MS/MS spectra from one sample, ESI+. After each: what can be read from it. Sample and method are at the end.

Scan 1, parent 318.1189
70.0652 350
84.0809 372
85.0287 1342 [C4H5O2+]
97.0285 463 [C5H5O2+]
107.0494 2002 [C7H7O+]
113.0234 718 [C5H5O3+]
114.0660 517
125.0056 492
125.0600 10000 [C7H9O2+]
129.0119 891
131.0340 653 [C5H7O4+]
141.0186 2463 [C6H5O4+]
141.0546 380
147.0226 2037
154.0293 317
159.0288 462 [C6H7O5+]
162.9998 524
171.9690 307
172.9840 1190
175.0865 473
181.0177 532
181.0432 399
189.9803 542
199.0282 700
227.0309 616
230.0485 364
295.0902 464
300.1347 599
Annotation: C13H20NO8+; most likely C13H16O8 as [M+NH4]+. No structure assigned. Class: Organooxygen compounds. Energy setting: 30.

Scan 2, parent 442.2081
58.0652 72
205.1227 908 [C13H17O2+]
248.1649 223 [C15H22NO2+]
266.1393 110 [C14H20NO4+]
266.1755 219 [C15H24NO3+]
267.0867 103 [C13H15O6+]
424.1974 2188 [C21H30NO8+]
442.2078 10000 [precursor]
Annotation: C21H32NO9+; most likely C21H31NO9 as [M+H]+. No structure assigned. Class: Organooxygen compounds. Energy setting: 25.

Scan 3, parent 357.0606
70.0649 186
72.0805 352
84.0441 282
98.0598 471 [C5H8NO+]
99.0676 600
103.0574 149
112.0391 392
114.0370 585 [C5H8NS+]
116.0526 161
118.0683 205
119.0523 256
130.0496 9370 [C5H8NO3+]
131.0528 364
136.0788 2117 [C5H14NOS+]
144.0475 222
162.0217 10000 [C5H8NO3S+]
162.0580 205
163.0256 331
178.0168 285
178.0353 2001 [C6H12NOS2+]
179.9781 197
180.1128 149
182.0810 122
194.0301 177
210.0075 4009 [C6H12NOS3+]
211.0113 163
231.0256 264
297.0398 436 [C9H17N2O3S3+]
Annotation: C11H21N2O5S3+; most likely C11H20N2O5S3 as [M+H]+. No structure assigned. Class: Carboxylic acids and derivatives. Energy setting: 20.

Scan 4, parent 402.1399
156.0769 378
199.0215 494
209.0811 10000 [C11H13O4+]
226.1075 377
323.0742 1692
367.1037 134
385.1137 835 [C17H21O10+]
402.1418 1024 [precursor]
Annotation: C17H24NO10+; most likely C17H20O10 as [M+NH4]+. No structure assigned. Energy setting: 10.

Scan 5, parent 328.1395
152.0708 185 [C8H10NO2+]
209.0447 71 [C10H9O5+]
269.0660 208 [C12H13O7+]
310.0918 56
328.1393 10000 [precursor]
Annotation: Ion formula C15H22NO7+; adduct and structure open. Energy setting: 10.

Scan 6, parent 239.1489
56.9645 222
74.0057 517
81.0696 204
84.9594 168
87.0437 219
89.0596 10000 [C4H9O2+]
90.0628 356
95.0851 184
114.0661 1595
117.9593 248
133.0859 1114 [C6H13O3+]
135.0551 346
136.0755 310
147.0915 252
149.0707 193
157.0758 368
161.0706 203
172.0644 209
174.9684 193
175.0866 582
180.0210 472
180.0765 161
191.0814 750
193.0971 260
194.0924 345
203.0813 551
216.9794 218
221.0919 170
Annotation: C10H23O6+; most likely C10H22O6 as [M+H]+. No structure assigned. Energy setting: 30.
Possible structures for C10H22O6 [M+H]+ (probability): 43% pentaethylene glycol, OCCOCCOCCOCCOCCO; 57% other

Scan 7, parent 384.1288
147.0437 10000 [C9H7O2+]
148.0471 616
169.1332 152
205.0281 228
208.0966 1152 [C11H14NO3+]
209.0783 128
209.1280 223
212.9887 122
223.0386 117
252.0725 375
323.0758 194
384.1292 182 [precursor]
Annotation: C17H22NO9+; most likely C17H21NO9 as [M+H]+. No structure assigned. Class: Organooxygen compounds. Energy setting: 25.
Possible structures for C17H21NO9 [M+H]+ (probability): 17% O=C(C=Cc1ccc(OC2OC(C(=O)O)C(O)C(O)C2O)cc1)NCCO (in silico); 3% NCCOC(=O)C=Cc1ccc(OC2OC(C(=O)O)C(O)C(O)C2O)cc1 (in silico); 80% other

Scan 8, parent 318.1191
70.0654 1218
73.0286 850 [C3H5O2+]
79.0545 762 [C6H7+]
84.0809 635
85.0288 4268 [C4H5O2+]
86.0966 623
88.0218 1072
92.9828 929 [CHO5+]
95.0130 879 [C5H3O2+]
107.0496 6450 [C7H7O+]
111.0440 892 [C6H7O2+]
113.0056 732
113.0235 1736 [C5H5O3+]
114.0664 928
125.0060 749
125.0601 10000 [C7H9O2+]
129.0122 5713
131.0341 751 [C5H7O4+]
141.0185 2896 [C6H5O4+]
145.9731 653
147.0227 3770
157.0762 810
162.9994 608
171.9694 738
172.9844 3108
189.9802 1346
199.0286 1058
230.0479 656
Annotation: C13H20NO8+; most likely C13H16O8 as [M+NH4]+. No structure assigned. Class: Organooxygen compounds. Energy setting: 40.

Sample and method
Study organism: Homo sapiens
Dataset: Recurrent unidentified spectra of human urine (consensus spectra)
